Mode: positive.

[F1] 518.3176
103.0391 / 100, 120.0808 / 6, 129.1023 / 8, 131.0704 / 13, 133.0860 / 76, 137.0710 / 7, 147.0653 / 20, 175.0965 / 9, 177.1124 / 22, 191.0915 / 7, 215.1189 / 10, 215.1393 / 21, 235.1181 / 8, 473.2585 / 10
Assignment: C22H48NO12+; most likely C22H44O12 as [M+NH4]+. No structure assigned. Eluted at 160 s.
Peaks:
- 103.0391 C4H7O3+
- 131.0704 C6H11O3+
- 133.0860 C6H13O3+
- 147.0653 C6H11O4+
- 175.0965 C8H15O4+
- 177.1124 C8H17O4+
- 191.0915 C8H15O5+
- 235.1181 C10H19O6+
- 473.2585 C20H41O12+ (loss of C2H7N)
Chance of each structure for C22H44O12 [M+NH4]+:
- CCOC(=O)COCCOCCOCCOCCOCCOCCOCCOCCOCCO (in silico) (0.12)
- something else (0.88)

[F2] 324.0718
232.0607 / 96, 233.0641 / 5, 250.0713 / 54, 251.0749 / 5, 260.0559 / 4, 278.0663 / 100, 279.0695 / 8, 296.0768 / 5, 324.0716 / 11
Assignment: C14H14NO8+; most likely C14H13NO8 as [M+H]+. No structure assigned. Class: Carboxylic acids and derivatives. Eluted at 160 s.
Peaks:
- 232.0607 C12H10NO4+ (loss of C2H4O4)
- 250.0713 C12H12NO5+ (loss of C2H2O3)
- 260.0559 C13H10NO5+ (loss of CH2O2 + H2O)
- 278.0663 C13H12NO6+ (loss of CH2O2)
- 296.0768 C13H14NO7+ (loss of CO)
- 324.0716 C14H14NO8+ (precursor)

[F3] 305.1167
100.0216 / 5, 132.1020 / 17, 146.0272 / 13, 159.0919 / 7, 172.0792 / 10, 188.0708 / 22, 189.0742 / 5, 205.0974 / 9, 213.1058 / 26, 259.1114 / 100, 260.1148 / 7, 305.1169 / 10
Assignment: C12H21N2O5S+; most likely C12H20N2O5S as [M+H]+. No structure assigned. Class: Carboxylic acids and derivatives. Eluted at 162 s.
Peaks:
- 100.0216 C4H6NS+
- 132.1020 C6H14NO2+
- 146.0272 C5H8NO2S+
- 159.0919 C10H11N2+
- 172.0792 C8H14NOS+
- 188.0708 C11H10NO2+
- 205.0974 C11H13N2O2+
- 213.1058 C10H17N2OS+ (loss of C2H4O4)
- 259.1114 C11H19N2O3S+ (loss of CH2O2)
- 305.1169 C12H21N2O5S+ (precursor)

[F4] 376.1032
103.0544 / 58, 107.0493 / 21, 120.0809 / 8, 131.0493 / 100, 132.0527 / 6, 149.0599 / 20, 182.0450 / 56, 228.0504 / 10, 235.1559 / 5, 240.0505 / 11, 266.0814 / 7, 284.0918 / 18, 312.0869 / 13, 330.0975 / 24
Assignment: Composition C18H18NO8+; not identified further. Class: Carboxylic acids and derivatives. Eluted at 167 s.
Peaks:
- 103.0544 C8H7+
- 107.0493 C7H7O+
- 131.0493 C9H7O+
- 149.0599 C9H9O2+
- 182.0450 C8H8NO4+
- 228.0504 C9H10NO6+
- 240.0505 C10H10NO6+
- 266.0814 C16H12NO3+
- 284.0918 C16H14NO4+ (loss of C2H4O4)
- 312.0869 C17H14NO5+ (loss of CH2O2 + H2O)
- 330.0975 C17H16NO6+ (loss of CH2O2)

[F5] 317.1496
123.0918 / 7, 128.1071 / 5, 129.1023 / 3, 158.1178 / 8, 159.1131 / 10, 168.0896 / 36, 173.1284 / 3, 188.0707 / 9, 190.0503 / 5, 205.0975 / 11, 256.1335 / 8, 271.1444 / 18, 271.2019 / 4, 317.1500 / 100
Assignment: C17H21N2O4+; most likely C17H20N2O4 as [M+H]+. No structure assigned. Eluted at 167 s.
Peaks:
- 123.0918 C7H11N2+
- 128.1071 C7H14NO+
- 129.1023 C6H13N2O+
- 158.1178 C8H16NO2+
- 159.1131 C7H15N2O2+
- 168.0896 C8H12N2O2+•
- 188.0707 C11H10NO2+
- 190.0503 C10H8NO3+
- 205.0975 C11H13N2O2+
- 256.1335 C16H18NO2+ (loss of CH3NO2)
- 271.1444 C16H19N2O2+ (loss of CH2O2)
- 317.1500 C17H21N2O4+ (precursor)

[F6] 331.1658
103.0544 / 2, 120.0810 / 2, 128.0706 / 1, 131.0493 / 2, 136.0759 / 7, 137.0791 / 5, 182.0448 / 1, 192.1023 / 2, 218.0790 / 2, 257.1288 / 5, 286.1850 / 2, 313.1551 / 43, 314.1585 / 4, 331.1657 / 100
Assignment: C18H23N2O4+ fits the precursor and fragments; [M+H]+ of C18H22N2O4. Structure not assigned. Eluted at 168 s.
Peaks:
- 131.0493 C9H7O+
- 136.0759 C8H10NO+
- 192.1023 C11H14NO2+
- 257.1288 C15H17N2O2+ (loss of C3H6O2)
- 313.1551 C18H21N2O3+ (loss of H2O)
- 331.1657 C18H23N2O4+ (precursor)

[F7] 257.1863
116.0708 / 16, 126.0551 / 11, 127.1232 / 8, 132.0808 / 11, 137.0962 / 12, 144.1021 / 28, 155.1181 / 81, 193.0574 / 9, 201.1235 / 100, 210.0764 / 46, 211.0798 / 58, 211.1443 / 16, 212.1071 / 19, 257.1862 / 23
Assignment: C13H25N2O3+; most likely C13H24N2O3 as [M+H]+. No structure assigned. Eluted at 171 s.
Peaks:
- 116.0708 C5H10NO2+
- 126.0551 C6H8NO2+
- 127.1232 C7H15N2+
- 132.0808 C9H10N+
- 137.0962 C9H13O+
- 144.1021 C7H14NO2+
- 155.1181 C8H15N2O+
- 201.1235 C9H17N2O3+ (loss of C4H8)
- 211.1443 C11H19N2O2+ (loss of C2H6O)
- 257.1862 C13H25N2O3+ (precursor)

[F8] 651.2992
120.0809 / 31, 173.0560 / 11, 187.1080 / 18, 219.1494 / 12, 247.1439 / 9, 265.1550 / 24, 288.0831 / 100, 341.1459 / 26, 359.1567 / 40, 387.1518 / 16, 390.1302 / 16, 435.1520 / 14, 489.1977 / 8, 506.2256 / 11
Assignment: C29H43N6O11+; most likely C29H42N6O11 as [M+H]+. No structure assigned. Eluted at 177 s.
Peaks:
- 173.0560 C6H9N2O4+
- 187.1080 C8H15N2O3+
- 219.1494 C13H19N2O+
- 247.1439 C14H19N2O2+
- 265.1550 C14H21N2O3+
- 288.0831 C10H14N3O7+
- 359.1567 C14H23N4O7+
- 387.1518 C15H23N4O8+
- 390.1302 C18H20N3O7+
- 435.1520 C19H23N4O8+
- 489.1977 C23H29N4O8+
- 506.2256 C23H32N5O8+

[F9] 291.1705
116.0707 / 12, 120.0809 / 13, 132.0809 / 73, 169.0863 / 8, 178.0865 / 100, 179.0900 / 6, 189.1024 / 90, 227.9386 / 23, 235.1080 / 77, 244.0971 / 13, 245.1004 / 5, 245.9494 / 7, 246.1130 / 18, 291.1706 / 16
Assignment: C16H23N2O3+; most likely C16H22N2O3 as [M+H]+. No structure assigned. Eluted at 190 s.
Peaks:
- 116.0707 C5H10NO2+
- 132.0809 C9H10N+
- 169.0863 C9H13O3+
- 178.0865 C10H12NO2+
- 189.1024 C11H13N2O+
- 235.1080 C12H15N2O3+ (loss of C4H8)
- 246.1130 C14H16NO3+ (loss of C2H7N)
- 291.1706 C16H23N2O3+ (precursor)

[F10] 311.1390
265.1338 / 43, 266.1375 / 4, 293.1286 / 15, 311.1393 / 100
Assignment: C18H19N2O3+; most likely C18H18N2O3 as [M+H]+. No structure assigned. Eluted at 215 s.
Peaks:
- 265.1338 C17H17N2O+ (loss of CH2O2)
- 293.1286 C18H17N2O2+ (loss of H2O)
- 311.1393 C18H19N2O3+ (precursor)

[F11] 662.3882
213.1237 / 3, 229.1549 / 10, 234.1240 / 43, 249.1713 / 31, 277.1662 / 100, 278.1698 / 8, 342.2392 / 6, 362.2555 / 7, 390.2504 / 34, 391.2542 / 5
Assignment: Unassigned. Eluted at 232 s.

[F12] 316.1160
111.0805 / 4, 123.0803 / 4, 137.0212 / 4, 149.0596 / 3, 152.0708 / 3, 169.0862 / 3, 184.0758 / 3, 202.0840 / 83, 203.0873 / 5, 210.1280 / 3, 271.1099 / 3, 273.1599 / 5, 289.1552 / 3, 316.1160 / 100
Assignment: C15H19NNaO5+; most likely C15H19NO5 as [M+Na]+. No structure assigned. Eluted at 232 s.
Peaks:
- 111.0805 C7H11O+
- 123.0803 C8H11O+
- 137.0212 C5H6NaO3+
- 202.0840 C10H13NNaO2+
- 316.1160 C15H19NNaO5+ (precursor)

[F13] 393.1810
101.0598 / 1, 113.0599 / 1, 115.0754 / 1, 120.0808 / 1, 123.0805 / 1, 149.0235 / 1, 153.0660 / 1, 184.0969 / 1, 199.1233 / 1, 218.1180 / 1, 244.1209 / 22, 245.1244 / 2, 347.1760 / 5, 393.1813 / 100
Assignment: Best ion formula, uncertain: C23H25N2O4+. Eluted at 239 s.
Peaks:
- 101.0598 C5H9O2+
- 113.0599 C6H9O2+
- 123.0805 C8H11O+
- 153.0660 C7H9N2O2+
- 184.0969 C9H14NO3+
- 199.1233 C13H15N2+
- 244.1209 C14H16N2O2+•
- 347.1760 C22H23N2O2+ (loss of CH2O2)
- 393.1813 C23H25N2O4+ (precursor)

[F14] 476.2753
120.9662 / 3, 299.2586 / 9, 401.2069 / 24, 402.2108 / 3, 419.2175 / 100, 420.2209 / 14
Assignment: C21H44NNaO7P+; most likely C21H44NO7P as [M+Na]+. No structure assigned. Class: Glycerophospholipids. Eluted at 417 s.
Peaks:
- 299.2586 C18H35O3+
- 401.2069 C18H35NaO6P+ (loss of C3H9NO)
- 419.2175 C18H37NaO7P+ (loss of C3H7N)
Chance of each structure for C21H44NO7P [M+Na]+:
- CCC(C)CCCCCCCCCCC(=O)OCC(O)COP(=O)(O)OCCNC (0.30)
- CCCCCCCCCCCCCCC(=O)OCC(O)COP(=O)(O)OCCNC (in silico) (0.14)
- something else (0.56)

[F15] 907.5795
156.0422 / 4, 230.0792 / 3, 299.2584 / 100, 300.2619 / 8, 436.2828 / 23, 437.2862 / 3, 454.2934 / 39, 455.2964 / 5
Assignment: Composition C42H89N2O14P2+; not identified further. Class: Glycerophospholipids. Eluted at 418 s.
Peaks:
- 299.2584 C18H35O3+
- 436.2828 C21H43NO6P+
- 454.2934 C21H45NO7P+
Chance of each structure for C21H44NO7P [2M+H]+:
- CCCCCCCCCCCCCCC(=O)OCC(O)COP(=O)(O)OCCNC (in silico) (0.17)
- CCC(C)CCCCCCCCCCC(=O)OCC(O)COP(=O)(O)OCCNC (0.14)
- something else (0.69)

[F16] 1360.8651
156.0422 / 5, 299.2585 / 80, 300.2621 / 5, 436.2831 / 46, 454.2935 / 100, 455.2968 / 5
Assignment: No confident match or formula. Eluted at 420 s.

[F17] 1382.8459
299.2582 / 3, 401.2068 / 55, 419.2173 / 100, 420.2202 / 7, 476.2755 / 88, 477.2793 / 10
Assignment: No annotation. Eluted at 420 s.

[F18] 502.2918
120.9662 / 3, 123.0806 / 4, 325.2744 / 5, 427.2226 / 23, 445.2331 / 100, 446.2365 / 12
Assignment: C23H46NNaO7P+; most likely C23H46NO7P as [M+Na]+. No structure assigned. Class: Glycerophospholipids. Eluted at 434 s.
Peaks:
- 123.0806 C8H11O+
- 325.2744 C20H37O3+
- 427.2226 C20H37NaO6P+ (loss of C3H9NO)
- 445.2331 C20H39NaO7P+ (loss of C3H7N)
Chance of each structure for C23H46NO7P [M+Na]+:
- CCCCCCCC=CCCCCCCCC(=O)OCC(O)COP(=O)(O)OCCNC (in silico) (0.12)
- CCCCCCC1CC1CCCCCCCC(=O)OCC(O)COP(=O)(O)OCCNC (in silico) (0.05)
- something else (0.83)

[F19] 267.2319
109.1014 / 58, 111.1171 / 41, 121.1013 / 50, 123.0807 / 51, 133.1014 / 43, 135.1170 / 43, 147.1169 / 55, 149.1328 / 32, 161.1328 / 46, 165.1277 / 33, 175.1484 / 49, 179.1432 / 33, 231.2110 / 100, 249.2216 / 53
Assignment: Composition C17H31O2+; not identified further. Eluted at 445 s.
Peaks:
- 109.1014 C8H13+
- 111.1171 C8H15+
- 121.1013 C9H13+
- 123.0807 C8H11O+
- 133.1014 C10H13+
- 135.1170 C10H15+
- 149.1328 C11H17+
- 165.1277 C11H17O+
- 179.1432 C12H19O+ (loss of C5H12O)
- 231.2110 C17H27+ (loss of 2 H2O)
- 249.2216 C17H29O+ (loss of H2O)

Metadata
Sample origin: Brevibacillus sp. CF112
Instrument: Q Exactive
This injection: strain: Brevibacillus sp. CF112; material: culture supernatant; medium: R2A; extract: methanol-water (1:1); method: C18 reverse phase, positive mode, Q Exactive
Title: Populus trees 153 microbial isolates
Keywords: Populus tree, Plant-microbiome
